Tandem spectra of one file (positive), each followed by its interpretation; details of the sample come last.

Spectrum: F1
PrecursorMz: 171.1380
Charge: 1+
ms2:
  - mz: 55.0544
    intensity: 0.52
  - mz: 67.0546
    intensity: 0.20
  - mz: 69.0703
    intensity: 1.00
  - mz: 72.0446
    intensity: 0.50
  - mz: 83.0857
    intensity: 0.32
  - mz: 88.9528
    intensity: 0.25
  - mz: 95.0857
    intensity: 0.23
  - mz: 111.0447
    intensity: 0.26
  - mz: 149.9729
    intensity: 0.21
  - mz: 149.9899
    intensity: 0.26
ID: Ion C10H19O2+, likely [M+H]+ of C10H18O2; structure open. Confidence 0.96. tR 6.1 min. Collision energy 35.
Fragment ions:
- 55.0544: C4H7+ (C6H12O2 lost)
- 67.0546: C5H7+ (C5H12O2 lost)
- 69.0703: C5H9+ (C5H10O2 lost)
- 83.0857: C6H11+ (C4H8O2 lost)
- 95.0857: C7H11+ (C3H8O2 lost)

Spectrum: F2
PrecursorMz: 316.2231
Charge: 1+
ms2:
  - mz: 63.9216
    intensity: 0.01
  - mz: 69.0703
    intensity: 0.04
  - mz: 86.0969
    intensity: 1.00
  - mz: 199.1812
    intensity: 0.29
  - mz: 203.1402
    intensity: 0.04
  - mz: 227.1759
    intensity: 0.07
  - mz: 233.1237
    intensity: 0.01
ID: Ion C15H30N3O4+, likely [M+H]+ of C15H29N3O4; structure open. Class: Polypeptides. Confidence 1.00. tR 6.1 min. Collision energy 35.
Ranked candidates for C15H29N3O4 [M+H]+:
- 9% Ile-Ile-Ala, CCC(C)C(N)C(=O)NC(C(=O)NC(C)C(=O)O)C(C)CC
- 6% Leu-Leu-Ala, CC(C)CC(N)C(=O)NC(CC(C)C)C(=O)NC(C)C(=O)O
- 6% Ile-Leu-Ala, CCC(C)C(N)C(=O)NC(CC(C)C)C(=O)NC(C)C(=O)O
- 5% Leu-Ile-Ala, CCC(C)C(NC(=O)C(N)CC(C)C)C(=O)NC(C)C(=O)O
- 74% other
Fragment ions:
- 86.0969: C5H12N+
- 199.1812: C11H23N2O+ (C4H7NO3 lost)
- 203.1402: C9H19N2O3+ (C6H11NO lost)
- 227.1759: C12H23N2O2+ (C3H7NO2 lost)

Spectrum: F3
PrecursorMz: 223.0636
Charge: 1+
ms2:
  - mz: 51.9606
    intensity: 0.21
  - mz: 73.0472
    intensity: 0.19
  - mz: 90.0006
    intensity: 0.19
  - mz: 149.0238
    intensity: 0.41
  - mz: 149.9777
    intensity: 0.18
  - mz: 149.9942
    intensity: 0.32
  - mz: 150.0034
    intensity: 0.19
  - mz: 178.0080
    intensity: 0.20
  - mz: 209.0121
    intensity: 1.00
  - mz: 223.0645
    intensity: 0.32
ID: Not annotated. tR 6.1 min. Collision energy 35.

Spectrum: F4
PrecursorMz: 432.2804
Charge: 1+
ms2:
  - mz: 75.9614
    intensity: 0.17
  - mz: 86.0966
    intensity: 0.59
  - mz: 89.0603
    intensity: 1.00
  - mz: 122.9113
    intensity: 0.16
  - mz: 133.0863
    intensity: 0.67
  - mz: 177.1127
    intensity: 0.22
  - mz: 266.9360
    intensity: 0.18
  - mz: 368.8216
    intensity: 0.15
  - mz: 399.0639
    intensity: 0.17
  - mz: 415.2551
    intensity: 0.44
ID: The ion is C18H42NO10+. Class: Organooxygen compounds. Confidence 1.00. tR 7.3 min. Collision energy 35.
Fragment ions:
- 89.0603: C4H9O2+
- 133.0863: C6H13O3+
- 177.1127: C8H17O4+
- 415.2551: C18H39O10+ (NH3 lost)

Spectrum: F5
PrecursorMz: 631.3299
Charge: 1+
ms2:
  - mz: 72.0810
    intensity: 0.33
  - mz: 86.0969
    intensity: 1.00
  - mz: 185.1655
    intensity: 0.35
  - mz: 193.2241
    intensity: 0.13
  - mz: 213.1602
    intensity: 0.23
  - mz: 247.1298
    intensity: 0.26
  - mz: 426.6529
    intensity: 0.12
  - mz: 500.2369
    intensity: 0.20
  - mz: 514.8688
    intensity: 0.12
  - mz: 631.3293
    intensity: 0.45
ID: Ion C27H47N6O11+, likely [M+H]+ of C27H46N6O11; structure open. Class: Carboxylic acids and derivatives. Confidence 0.95. tR 7.5 min. Collision energy 35.
Fragment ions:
- 72.0810: C4H10N+
- 86.0969: C5H12N+
- 185.1655: C10H21N2O+
- 213.1602: C11H21N2O2+
- 247.1298: C10H19N2O5+
- 500.2369: C21H34N5O9+ (C6H13NO2 lost)
- 631.3293: C27H47N6O11+ precursor

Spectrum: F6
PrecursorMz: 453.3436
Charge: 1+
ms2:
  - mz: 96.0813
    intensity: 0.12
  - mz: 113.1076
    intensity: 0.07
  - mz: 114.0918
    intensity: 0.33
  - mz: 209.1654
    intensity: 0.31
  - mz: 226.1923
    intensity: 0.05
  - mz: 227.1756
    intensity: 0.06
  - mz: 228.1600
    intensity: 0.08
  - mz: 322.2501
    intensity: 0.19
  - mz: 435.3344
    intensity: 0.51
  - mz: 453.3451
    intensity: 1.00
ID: The ion is C24H45N4O4+. Class: Lactams. Confidence 0.99. tR 7.8 min. Collision energy 35.
Fragment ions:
- 96.0813: C6H10N+
- 113.1076: C6H13N2+
- 114.0918: C6H12NO+
- 209.1654: C12H21N2O+
- 226.1923: C12H24N3O+
- 227.1756: C12H23N2O2+
- 228.1600: C12H22NO3+
- 322.2501: C18H32N3O2+ (C6H13NO2 lost)
- 435.3344: C24H43N4O3+ (H2O lost)
- 453.3451: C24H45N4O4+ precursor

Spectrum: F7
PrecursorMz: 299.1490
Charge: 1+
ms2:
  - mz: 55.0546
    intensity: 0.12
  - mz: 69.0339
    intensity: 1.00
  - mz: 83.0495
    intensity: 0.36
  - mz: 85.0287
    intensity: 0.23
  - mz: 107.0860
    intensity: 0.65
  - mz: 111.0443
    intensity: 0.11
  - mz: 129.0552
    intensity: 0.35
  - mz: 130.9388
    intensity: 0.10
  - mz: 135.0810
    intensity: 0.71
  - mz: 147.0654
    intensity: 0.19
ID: Ion C15H23O6+, likely [M+H]+ of C15H22O6; structure open. Confidence 0.96. tR 8.2 min. Collision energy 35.
Ranked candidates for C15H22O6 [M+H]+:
- 14% Cc1ccc(C2OCC(O)C(C(O)C(O)CO)O2)cc1C
- 11% Cc1ccc(C2OC(CO)C(O)C(C(O)CO)O2)cc1C
- 5% Cc1ccc(C2OCC(O)C(C(O)C(O)CO)O2)c(C)c1
- 70% other
Fragment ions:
- 55.0546: C4H7+
- 69.0339: C4H5O+
- 83.0495: C5H7O+
- 85.0287: C4H5O2+
- 107.0860: C8H11+ (C7H12O6 lost)
- 111.0443: C6H7O2+ (C9H16O4 lost)
- 129.0552: C6H9O3+ (C9H14O3 lost)
- 135.0810: C9H11O+ (C6H12O5 lost)
- 147.0654: C6H11O4+ (C9H12O2 lost)

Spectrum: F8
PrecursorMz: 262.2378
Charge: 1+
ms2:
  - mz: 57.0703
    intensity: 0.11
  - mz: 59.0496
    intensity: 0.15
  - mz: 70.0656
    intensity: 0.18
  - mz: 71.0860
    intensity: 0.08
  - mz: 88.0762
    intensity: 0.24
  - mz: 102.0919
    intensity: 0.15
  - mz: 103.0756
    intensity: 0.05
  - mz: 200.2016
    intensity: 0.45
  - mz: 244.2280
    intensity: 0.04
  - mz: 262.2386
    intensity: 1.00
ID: The ion is C14H32NO3+. Class: Organonitrogen compounds. Confidence 1.00. tR 8.2 min. Collision energy 35.
Fragment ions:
- 57.0703: C4H9+
- 59.0496: C3H7O+
- 70.0656: C4H8N+ (C10H24O3 lost)
- 71.0860: C5H11+ (C9H21NO3 lost)
- 88.0762: C4H10NO+ (C10H22O2 lost)
- 102.0919: C5H12NO+ (C9H20O2 lost)
- 103.0756: C5H11O2+ (C9H21NO lost)
- 200.2016: C12H26NO+ (C2H6O2 lost)
- 244.2280: C14H30NO2+ (H2O lost)
- 262.2386: C14H32NO3+ precursor

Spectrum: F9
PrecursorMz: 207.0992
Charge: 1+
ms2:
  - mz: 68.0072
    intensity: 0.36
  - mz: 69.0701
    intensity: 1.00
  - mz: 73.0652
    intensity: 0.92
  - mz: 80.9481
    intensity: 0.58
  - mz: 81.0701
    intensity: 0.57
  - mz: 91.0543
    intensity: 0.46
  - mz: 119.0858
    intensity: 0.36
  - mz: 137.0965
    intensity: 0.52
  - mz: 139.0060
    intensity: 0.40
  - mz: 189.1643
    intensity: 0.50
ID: The ion is C10H16NaO3+. Another ion of the same compound would help confirm this. Confidence 0.95. tR 9.0 min. Collision energy 35.
Fragment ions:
- 69.0701: C5H9+ (C5H7NaO3 lost)
- 73.0652: C4H9O+ (C6H7NaO2 lost)
- 81.0701: C6H9+ (C4H7NaO3 lost)
- 91.0543: C7H7+ (C3H9NaO3 lost)
- 119.0858: C9H11+ (CH5NaO3 lost)
- 137.0965: C9H13O+ (CH3NaO2 lost)

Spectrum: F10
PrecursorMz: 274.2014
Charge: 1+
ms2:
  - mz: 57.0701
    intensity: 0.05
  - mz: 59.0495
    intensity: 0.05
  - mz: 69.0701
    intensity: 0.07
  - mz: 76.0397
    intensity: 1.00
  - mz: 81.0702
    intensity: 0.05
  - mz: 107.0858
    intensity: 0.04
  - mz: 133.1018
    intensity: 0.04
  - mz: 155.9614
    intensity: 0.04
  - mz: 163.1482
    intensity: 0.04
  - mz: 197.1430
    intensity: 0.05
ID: Ion C14H28NO4+, likely [M+H]+ of C14H27NO4; structure open. Class: Carboxylic acids and derivatives. Confidence 0.97. tR 9.2 min. Collision energy 35.
Fragment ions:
- 57.0701: C4H9+
- 59.0495: C3H7O+
- 69.0701: C5H9+
- 76.0397: C2H6NO2+ (C12H22O2 lost)
- 81.0702: C6H9+ (C8H19NO4 lost)
- 133.1018: C10H13+ (C4H15NO4 lost)

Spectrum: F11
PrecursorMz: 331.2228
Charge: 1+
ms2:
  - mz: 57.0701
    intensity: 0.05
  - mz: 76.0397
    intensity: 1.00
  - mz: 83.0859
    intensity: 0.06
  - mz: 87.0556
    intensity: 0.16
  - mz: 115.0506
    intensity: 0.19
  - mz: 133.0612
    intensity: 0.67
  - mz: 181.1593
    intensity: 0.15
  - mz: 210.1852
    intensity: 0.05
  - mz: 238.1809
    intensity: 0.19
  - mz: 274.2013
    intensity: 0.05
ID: Ion C16H31N2O5+, likely [M+H]+ of C16H30N2O5; structure open. Class: Carboxylic acids and derivatives. Confidence 0.97. tR 9.3 min. Collision energy 35.
Ranked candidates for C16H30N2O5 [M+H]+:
- 20% CCCCCCCCCC(O)CC(=O)NCC(=O)NCC(=O)O (in silico)
- 80% other
Fragment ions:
- 57.0701: C4H9+
- 76.0397: C2H6NO2+
- 83.0859: C6H11+
- 87.0556: C3H7N2O+
- 115.0506: C4H7N2O2+
- 133.0612: C4H9N2O3+ (C12H22O2 lost)
- 181.1593: C12H21O+ (C4H10N2O4 lost)
- 210.1852: C13H24NO+ (C3H7NO4 lost)
- 238.1809: C14H24NO2+ (C2H7NO3 lost)

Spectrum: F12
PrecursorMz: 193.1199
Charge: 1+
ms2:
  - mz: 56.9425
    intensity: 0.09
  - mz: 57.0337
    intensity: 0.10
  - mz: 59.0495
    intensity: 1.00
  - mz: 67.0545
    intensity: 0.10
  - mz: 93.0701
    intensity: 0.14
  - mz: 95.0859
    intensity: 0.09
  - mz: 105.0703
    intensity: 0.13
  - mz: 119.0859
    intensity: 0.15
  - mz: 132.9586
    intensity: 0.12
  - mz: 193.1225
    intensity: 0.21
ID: The ion is C12H17O2+. Confidence 0.92. tR 9.3 min. Collision energy 35.
Ranked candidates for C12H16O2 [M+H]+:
- 22% 4-Methyl-2-(1-phenylethyl)-1,3-dioxolane, CC1COC(C(C)c2ccccc2)O1
- 78% other
Fragment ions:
- 57.0337: C3H5O+ (C9H12O lost)
- 59.0495: C3H7O+ (C9H10O lost)
- 67.0545: C5H7+ (C7H10O2 lost)
- 93.0701: C7H9+ (C5H8O2 lost)
- 95.0859: C7H11+ (C5H6O2 lost)
- 105.0703: C8H9+ (C4H8O2 lost)
- 119.0859: C9H11+ (C3H6O2 lost)
- 193.1225: C12H17O2+ precursor

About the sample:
Sample origin: Vibrio cholerae
MS platform: Thermo Fusion Orbitrap
Strain: N16961 background
Material: bacterial cells
Method: rp pos
Sample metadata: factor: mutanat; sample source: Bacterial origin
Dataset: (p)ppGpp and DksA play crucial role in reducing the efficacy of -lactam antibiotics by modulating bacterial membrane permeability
